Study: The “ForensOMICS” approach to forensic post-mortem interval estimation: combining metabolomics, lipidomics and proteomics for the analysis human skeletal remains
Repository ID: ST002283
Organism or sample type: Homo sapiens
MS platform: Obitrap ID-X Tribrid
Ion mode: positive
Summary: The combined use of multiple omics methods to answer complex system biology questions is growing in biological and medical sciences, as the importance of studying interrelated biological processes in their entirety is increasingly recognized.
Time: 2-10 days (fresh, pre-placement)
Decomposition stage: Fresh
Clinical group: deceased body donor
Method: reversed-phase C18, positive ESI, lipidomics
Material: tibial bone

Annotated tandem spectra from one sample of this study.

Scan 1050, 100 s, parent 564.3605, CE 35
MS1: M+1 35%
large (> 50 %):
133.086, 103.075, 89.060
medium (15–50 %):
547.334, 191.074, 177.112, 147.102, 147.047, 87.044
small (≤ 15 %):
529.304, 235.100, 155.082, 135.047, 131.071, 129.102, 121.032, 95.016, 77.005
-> Composition C24H54NO13+; not identified further.

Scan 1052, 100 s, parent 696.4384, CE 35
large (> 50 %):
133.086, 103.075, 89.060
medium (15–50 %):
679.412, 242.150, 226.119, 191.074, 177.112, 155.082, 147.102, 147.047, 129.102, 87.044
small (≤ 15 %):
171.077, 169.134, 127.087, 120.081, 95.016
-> Composition C30H66NO16+; not identified further.

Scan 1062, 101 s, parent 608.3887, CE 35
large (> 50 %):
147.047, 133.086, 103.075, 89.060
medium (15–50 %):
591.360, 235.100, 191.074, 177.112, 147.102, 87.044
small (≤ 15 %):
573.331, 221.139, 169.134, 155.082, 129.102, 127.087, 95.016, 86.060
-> Composition C26H58NO14+; not identified further.

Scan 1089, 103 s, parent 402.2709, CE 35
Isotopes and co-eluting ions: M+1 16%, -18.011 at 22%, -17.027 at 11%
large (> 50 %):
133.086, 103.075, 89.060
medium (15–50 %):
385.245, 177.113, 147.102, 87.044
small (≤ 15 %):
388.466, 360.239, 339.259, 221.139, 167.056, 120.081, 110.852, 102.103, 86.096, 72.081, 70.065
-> C17H40NO9+; most likely C17H36O9 as [M+NH4]+. No structure assigned. Class: Organooxygen compounds.
Chance of each structure for C17H36O9 [M+NH4]+: COCCOCCOCCOCCOCCOCCOCCOCCO, p=0.30; not listed, p=0.70

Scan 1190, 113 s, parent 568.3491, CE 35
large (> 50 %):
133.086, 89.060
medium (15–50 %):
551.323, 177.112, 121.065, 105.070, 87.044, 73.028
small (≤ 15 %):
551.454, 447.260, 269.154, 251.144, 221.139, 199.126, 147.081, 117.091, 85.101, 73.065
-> C30H50NO9+; most likely C30H46O9 as [M+NH4]+. No structure assigned.
Chance of each structure for C30H46O9 [M+NH4]+: CC(c1ccccc1)c1ccc(OCCOCCOCCOCCOCCOCCOCCOCCO)cc1 (in silico), p=0.17; not listed, p=0.83

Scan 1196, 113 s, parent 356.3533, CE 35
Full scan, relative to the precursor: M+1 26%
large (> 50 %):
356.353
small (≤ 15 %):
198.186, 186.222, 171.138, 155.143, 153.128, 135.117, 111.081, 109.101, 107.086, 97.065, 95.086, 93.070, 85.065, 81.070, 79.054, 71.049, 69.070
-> Best ion formula, uncertain: C22H46NO2+. This ion alone may not settle the call.

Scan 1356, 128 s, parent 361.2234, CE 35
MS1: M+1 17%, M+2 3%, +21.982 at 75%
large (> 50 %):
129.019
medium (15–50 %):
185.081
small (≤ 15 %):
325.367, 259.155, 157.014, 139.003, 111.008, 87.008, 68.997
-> Neutral formula C18H32O7 ([M+H]+); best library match Tributyl citrate, SMILES CCCCOC(=O)CC(O)(CC(=O)OCCCC)C(=O)OCCCC.

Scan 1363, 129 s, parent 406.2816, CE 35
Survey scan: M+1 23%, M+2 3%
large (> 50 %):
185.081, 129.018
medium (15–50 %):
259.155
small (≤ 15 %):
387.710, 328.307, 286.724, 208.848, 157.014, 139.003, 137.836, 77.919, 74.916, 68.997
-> C20H40NO7+; most likely C20H36O7 as [M+NH4]+. No structure assigned. Class: Carboxylic acids and derivatives.
Chance of each structure for C20H36O7 [M+NH4]+: CCCCCCOC(=O)C(O)(CC(=O)OCCCC)CC(=O)OCCCC, p=0.28; CCCCCCOC(=O)CC(O)(CC(=O)OCCCC)C(=O)OCCCC (in silico), p=0.15; tributyl 2-ethoxypropane-1,2,3-tricarboxylate, CCCCOC(=O)CC(CC(=O)OCCCC)(OCC)C(=O)OCCCC, p=0.04; not listed, p=0.53

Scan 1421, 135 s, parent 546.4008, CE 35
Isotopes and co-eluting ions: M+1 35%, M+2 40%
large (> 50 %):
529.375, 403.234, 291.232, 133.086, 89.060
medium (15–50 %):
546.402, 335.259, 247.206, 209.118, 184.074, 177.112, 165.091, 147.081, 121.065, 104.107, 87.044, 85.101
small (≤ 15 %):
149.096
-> Precursor ion composition C29H56NO8+; no structure assigned.

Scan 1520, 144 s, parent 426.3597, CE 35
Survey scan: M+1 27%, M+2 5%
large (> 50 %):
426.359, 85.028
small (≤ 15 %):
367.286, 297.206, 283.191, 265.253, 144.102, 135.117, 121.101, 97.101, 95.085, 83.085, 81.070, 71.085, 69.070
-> Composition C25H48NO4+; not identified further. Class: Fatty Acyls.

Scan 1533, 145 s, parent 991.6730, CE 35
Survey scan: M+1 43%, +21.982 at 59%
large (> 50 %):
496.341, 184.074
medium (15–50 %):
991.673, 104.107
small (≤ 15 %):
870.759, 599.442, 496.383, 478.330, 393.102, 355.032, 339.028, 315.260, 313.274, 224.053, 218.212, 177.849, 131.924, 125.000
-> Composition C48H101N2O14P2+; not identified further.

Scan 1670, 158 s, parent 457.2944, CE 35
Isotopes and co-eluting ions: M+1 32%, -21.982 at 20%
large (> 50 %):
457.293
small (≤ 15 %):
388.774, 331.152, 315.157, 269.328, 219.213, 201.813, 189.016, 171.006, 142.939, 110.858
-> C26H42NaO5+; most likely C26H42O5 as [M+Na]+. No structure assigned.
Chance of each structure for C26H42O5 [M+Na]+: CCCCCCCCCOC(=O)c1ccccc1C(=O)OCC(CCCC)CCOC, p=0.11; CCCCCCCCCOC(=O)c1ccccc1C(=O)OCCCCCCCCCO (in silico), p=0.07; not listed, p=0.82

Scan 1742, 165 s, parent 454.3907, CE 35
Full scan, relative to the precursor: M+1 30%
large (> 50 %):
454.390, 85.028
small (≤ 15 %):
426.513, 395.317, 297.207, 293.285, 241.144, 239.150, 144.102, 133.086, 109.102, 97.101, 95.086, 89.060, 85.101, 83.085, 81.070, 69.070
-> Lipid: CAR 20:1 (C27H51NO4, [M+H]+).

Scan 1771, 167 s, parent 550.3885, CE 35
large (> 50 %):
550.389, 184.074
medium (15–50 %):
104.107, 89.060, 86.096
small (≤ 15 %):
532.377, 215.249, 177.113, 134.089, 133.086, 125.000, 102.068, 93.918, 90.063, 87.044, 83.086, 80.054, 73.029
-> [M+H]+ of LPC 20:1, C28H56NO7P.

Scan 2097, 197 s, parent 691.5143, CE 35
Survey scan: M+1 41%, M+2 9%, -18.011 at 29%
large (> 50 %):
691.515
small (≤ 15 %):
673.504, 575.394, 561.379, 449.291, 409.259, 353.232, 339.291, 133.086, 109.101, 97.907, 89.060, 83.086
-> C39H72NaO8+; most likely C39H72O8 as [M+Na]+. No structure assigned.

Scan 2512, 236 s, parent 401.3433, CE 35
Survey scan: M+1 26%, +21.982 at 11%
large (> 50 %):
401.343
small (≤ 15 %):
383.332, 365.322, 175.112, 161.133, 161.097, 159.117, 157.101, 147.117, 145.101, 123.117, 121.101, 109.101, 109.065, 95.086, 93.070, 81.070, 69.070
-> Composition C27H45O2+; not identified further. Class: Steroids and steroid derivatives.

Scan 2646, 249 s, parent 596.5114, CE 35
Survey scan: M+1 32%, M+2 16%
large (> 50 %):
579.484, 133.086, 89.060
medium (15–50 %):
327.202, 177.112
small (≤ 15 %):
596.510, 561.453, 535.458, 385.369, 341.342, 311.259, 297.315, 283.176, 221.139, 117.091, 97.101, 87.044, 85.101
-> C32H70NO8+; most likely C32H66O8 as [M+NH4]+. No structure assigned. Class: Organooxygen compounds.
Chance of each structure for C32H66O8 [M+NH4]+: CCCCCCCCCCCCCCCCCCOCCOCCOCCOCCOCCOCCOCCO, p=0.51; not listed, p=0.49

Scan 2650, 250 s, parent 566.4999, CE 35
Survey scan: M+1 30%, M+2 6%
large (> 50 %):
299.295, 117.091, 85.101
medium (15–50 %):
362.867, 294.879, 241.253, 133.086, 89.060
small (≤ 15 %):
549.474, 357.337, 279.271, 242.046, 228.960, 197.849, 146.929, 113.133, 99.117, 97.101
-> C31H68NO7+; most likely C31H64O7 as [M+NH4]+. No structure assigned. Class: Organooxygen compounds.
Chance of each structure for C31H64O7 [M+NH4]+: CCCCCCCCCCCCCOCC(C)OCC(C)OCC(C)OCC(C)OCC(C)OCC(C)O (in silico), p=0.18; not listed, p=0.82

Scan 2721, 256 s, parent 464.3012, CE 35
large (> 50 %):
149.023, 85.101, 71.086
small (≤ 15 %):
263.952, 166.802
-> Composition C26H42NO6+; not identified further.

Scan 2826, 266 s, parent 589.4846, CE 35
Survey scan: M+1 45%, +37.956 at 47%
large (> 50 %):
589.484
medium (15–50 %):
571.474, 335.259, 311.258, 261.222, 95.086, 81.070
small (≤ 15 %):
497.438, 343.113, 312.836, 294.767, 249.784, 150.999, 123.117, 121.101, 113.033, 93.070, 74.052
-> Composition C37H65O5+; not identified further.
